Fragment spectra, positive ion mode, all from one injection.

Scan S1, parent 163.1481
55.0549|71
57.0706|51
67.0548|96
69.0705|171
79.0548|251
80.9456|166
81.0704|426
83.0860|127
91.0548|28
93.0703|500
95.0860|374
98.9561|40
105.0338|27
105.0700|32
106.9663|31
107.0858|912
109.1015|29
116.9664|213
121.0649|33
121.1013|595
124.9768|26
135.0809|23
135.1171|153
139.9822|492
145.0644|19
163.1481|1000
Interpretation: The ion is C12H19+. RT 501 s.

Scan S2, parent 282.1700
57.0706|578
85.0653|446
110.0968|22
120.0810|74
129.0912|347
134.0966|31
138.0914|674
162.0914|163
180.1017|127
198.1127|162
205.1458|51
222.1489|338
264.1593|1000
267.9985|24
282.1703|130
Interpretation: Fragments: 264.1593 C15H22NO3+, 222.1489 C13H20NO2+, 138.0914 C8H12NO+, 129.0912 C7H13O2+, 85.0653 C5H9O+, 57.0706 C4H9+. Likely formula C15H23NO4 ([M+H]+, ion C15H24NO4+). RT 526 s.

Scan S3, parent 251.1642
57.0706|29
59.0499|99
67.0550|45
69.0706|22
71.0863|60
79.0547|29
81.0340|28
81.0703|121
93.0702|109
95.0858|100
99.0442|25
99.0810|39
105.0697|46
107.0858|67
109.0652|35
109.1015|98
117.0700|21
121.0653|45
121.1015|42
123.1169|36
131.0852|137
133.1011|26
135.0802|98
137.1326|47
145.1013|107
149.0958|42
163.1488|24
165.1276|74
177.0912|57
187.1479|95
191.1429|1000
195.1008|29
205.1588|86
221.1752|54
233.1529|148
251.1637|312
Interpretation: Peaks explained: 191.1429 C13H19O+, 145.1013 C11H13+, 131.0852 C10H11+, 95.0858 C7H11+, 93.0702 C7H9+, 81.0703 C6H9+. The ion is C15H23O3+. RT 517 s.

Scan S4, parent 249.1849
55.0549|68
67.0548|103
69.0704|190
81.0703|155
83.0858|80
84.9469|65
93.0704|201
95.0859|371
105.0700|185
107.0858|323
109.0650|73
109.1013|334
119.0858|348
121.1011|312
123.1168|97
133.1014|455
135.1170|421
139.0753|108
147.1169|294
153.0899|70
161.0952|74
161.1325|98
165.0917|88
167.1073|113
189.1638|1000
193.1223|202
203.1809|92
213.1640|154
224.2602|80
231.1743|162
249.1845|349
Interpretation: Fragment formulas: 189.1638 C14H21+, 135.1170 C10H15+, 133.1014 C10H13+. The ion is C16H25O2+. RT 505 s.

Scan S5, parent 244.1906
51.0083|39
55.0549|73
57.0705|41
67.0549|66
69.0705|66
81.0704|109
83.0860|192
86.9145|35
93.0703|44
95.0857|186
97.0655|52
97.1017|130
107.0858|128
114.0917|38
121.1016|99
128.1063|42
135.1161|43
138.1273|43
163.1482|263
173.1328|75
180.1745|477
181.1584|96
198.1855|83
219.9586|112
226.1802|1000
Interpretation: Main product ions: 226.1802 C13H24NO2+, 180.1745 C12H22N+, 163.1482 C12H19+, 97.1017 C7H13+, 95.0857 C7H11+, 83.0860 C6H11+. Likely formula C13H25NO3 ([M+H]+, ion C13H26NO3+). Class: Fatty Acyls. RT 508 s.
Chance of each structure for C13H25NO3 [M+H]+: 21% 13-amino-13-oxotridecanoic acid, NC(=O)CCCCCCCCCCCC(=O)O (in silico) | 79% other

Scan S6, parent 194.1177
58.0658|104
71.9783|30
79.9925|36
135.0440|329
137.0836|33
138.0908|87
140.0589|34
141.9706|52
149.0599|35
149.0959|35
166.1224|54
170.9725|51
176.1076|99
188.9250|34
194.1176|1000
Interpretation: Fragments: 176.1076 C11H14NO+, 166.1224 C10H16NO+, 149.0959 C10H13O+, 138.0908 C8H12NO+, 135.0440 C8H7O2+, 58.0658 C3H8N+. Likely formula C11H15NO2 ([M+H]+, ion C11H16NO2+). RT 531 s.

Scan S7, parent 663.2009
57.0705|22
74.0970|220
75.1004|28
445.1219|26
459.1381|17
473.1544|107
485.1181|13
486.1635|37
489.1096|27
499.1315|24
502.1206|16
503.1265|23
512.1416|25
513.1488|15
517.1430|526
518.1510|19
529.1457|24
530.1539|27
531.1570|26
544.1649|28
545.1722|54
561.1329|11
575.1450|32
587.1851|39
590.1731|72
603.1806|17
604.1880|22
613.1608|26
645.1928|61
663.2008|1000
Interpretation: Fragment formulas: 473.1544 C21H24F3N2O7+, 74.0970 C4H12N+. Precursor ion composition C28H34F3N2O13+; no structure assigned. RT 508 s.

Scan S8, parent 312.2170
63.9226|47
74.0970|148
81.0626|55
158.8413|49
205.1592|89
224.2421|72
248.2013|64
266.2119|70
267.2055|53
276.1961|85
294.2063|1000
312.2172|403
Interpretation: Likely formula C17H29NO4 ([M+H]+, ion C17H30NO4+). RT 493 s.

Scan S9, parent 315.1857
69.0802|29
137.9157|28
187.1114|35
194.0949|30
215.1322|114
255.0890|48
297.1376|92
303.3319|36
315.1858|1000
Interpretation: Unknown. RT 498 s.

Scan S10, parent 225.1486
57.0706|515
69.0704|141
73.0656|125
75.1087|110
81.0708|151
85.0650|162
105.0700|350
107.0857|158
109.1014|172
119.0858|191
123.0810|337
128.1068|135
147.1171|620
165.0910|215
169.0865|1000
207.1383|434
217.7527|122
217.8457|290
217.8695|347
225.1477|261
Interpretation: Assigned ions: 169.0865 C9H13O3+, 147.1171 C11H15+, 57.0706 C4H9+. Likely formula C13H20O3 ([M+H]+, ion C13H21O3+). RT 496 s.
Chance of each structure for C13H20O3 [M+H]+: 13% Cadopherone D, CCC(C)C1=C2C(=O)OCC2C(C)C(C)O1 | 87% other

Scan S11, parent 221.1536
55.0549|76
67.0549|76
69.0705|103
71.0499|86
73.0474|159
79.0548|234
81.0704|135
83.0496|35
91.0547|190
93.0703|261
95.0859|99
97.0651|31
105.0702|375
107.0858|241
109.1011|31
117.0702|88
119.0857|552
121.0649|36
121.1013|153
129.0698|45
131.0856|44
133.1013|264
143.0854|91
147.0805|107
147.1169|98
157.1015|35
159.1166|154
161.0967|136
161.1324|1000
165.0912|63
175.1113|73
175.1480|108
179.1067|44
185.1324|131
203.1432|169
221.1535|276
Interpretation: Likely formula C14H20O2 ([M+H]+, ion C14H21O2+). RT 506 s.

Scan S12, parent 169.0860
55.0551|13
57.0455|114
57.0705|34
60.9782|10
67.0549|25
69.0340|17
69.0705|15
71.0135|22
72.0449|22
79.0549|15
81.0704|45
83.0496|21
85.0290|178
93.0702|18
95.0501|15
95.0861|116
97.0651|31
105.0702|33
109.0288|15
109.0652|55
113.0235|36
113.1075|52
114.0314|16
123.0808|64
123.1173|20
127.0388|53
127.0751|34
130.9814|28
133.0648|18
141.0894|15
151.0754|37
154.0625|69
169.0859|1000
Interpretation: Main product ions: 127.0388 C6H7O3+, 123.0808 C8H11O+, 109.0652 C7H9O+, 95.0861 C7H11+, 85.0290 C4H5O2+, 81.0704 C6H9+. Likely formula C9H12O3 ([M+H]+, ion C9H13O3+). RT 514 s.
Chance of each structure for C9H12O3 [M+H]+: 9% 2-tert-butyl-3-hydroxypyran-4-one, CC(C)(C)c1occc(=O)c1O | 6% 2-tert-butyl-5-hydroxypyran-4-one, CC(C)(C)c1cc(=O)c(O)co1 | 5% 5-hydroxy-2-(2-methylpropyl)pyran-4-one, CC(C)Cc1cc(=O)c(O)co1 | 80% other

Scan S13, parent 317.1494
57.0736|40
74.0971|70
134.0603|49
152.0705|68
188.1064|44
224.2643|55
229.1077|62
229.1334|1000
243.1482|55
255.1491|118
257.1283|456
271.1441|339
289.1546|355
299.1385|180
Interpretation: Main product ions: 289.1546 C16H21N2O3+, 257.1283 C15H17N2O2+, 229.1334 C14H17N2O+. Likely formula C17H20N2O4 ([M+H]+, ion C17H21N2O4+). Class: Tetrapyrroles and derivatives. RT 503 s.
Chance of each structure for C17H20N2O4 [M+H]+: 11% CCC1=C(C)C(=O)NC1=Cc1[nH]c(C=O)c(CCC(=O)O)c1C (in silico) | 5% CCC1=C(C)C(=Cc2[nH]c(C=O)c(CCC(=O)O)c2C)NC1=O (in silico) | 84% other

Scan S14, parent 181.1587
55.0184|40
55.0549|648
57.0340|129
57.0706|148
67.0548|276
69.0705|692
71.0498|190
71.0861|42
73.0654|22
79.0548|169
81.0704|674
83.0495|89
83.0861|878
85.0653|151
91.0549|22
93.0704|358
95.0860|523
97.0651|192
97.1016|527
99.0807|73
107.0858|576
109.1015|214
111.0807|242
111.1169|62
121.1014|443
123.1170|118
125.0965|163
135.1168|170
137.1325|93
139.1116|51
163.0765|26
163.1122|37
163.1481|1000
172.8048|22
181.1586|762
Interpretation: Main product ions: 163.1481 C12H19+, 83.0861 C6H11+, 81.0704 C6H9+, 69.0705 C5H9+. The ion is C12H21O+. RT 521 s.

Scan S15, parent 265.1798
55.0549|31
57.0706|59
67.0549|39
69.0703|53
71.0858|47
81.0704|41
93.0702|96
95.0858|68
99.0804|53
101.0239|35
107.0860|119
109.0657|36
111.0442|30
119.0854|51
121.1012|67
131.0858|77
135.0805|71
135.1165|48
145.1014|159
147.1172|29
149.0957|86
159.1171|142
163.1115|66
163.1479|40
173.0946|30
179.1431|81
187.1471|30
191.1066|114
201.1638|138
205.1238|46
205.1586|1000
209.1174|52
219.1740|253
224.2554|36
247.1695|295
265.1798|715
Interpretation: Peaks explained: 247.1695 C16H23O2+, 219.1740 C15H23O+, 205.1586 C14H21O+, 201.1638 C15H21+, 159.1171 C12H15+, 145.1014 C11H13+. The ion is C16H25O3+. RT 522 s.

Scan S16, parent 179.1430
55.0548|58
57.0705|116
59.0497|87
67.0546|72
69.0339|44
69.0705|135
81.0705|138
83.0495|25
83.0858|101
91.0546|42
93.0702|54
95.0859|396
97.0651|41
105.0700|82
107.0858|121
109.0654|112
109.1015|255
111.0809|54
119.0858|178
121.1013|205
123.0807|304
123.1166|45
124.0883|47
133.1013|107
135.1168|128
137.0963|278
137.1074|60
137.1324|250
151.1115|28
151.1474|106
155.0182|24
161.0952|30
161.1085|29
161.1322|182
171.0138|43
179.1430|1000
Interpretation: Fragment formulas: 123.0807 C8H11O+, 95.0859 C7H11+. The ion is C12H19O+. RT 509 s.

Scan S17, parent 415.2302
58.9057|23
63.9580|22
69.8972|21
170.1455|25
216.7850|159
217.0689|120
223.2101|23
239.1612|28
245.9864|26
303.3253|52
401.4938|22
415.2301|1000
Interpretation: Unknown. RT 506 s.

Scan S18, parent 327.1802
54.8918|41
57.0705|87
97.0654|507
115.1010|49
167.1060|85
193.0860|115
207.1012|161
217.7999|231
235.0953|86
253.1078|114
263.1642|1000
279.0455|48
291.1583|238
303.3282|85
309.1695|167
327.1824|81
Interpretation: Fragment formulas: 309.1695 C17H25O5+, 263.1642 C16H23O3+, 97.0654 C6H9O+. The ion is C17H27O6+. RT 525 s.

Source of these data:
Sample origin: Desmonostoc sp. PCC 7906
MS platform: Q Exactive HF
Study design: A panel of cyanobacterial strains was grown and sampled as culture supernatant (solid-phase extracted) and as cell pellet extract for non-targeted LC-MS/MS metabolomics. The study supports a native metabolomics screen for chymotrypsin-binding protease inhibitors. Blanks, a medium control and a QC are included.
Run details: extract: solid-phase extraction of supernatant; method: C18 reverse phase, positive ESI, Q Exactive HF; material: culture supernatant (SPE)
Project: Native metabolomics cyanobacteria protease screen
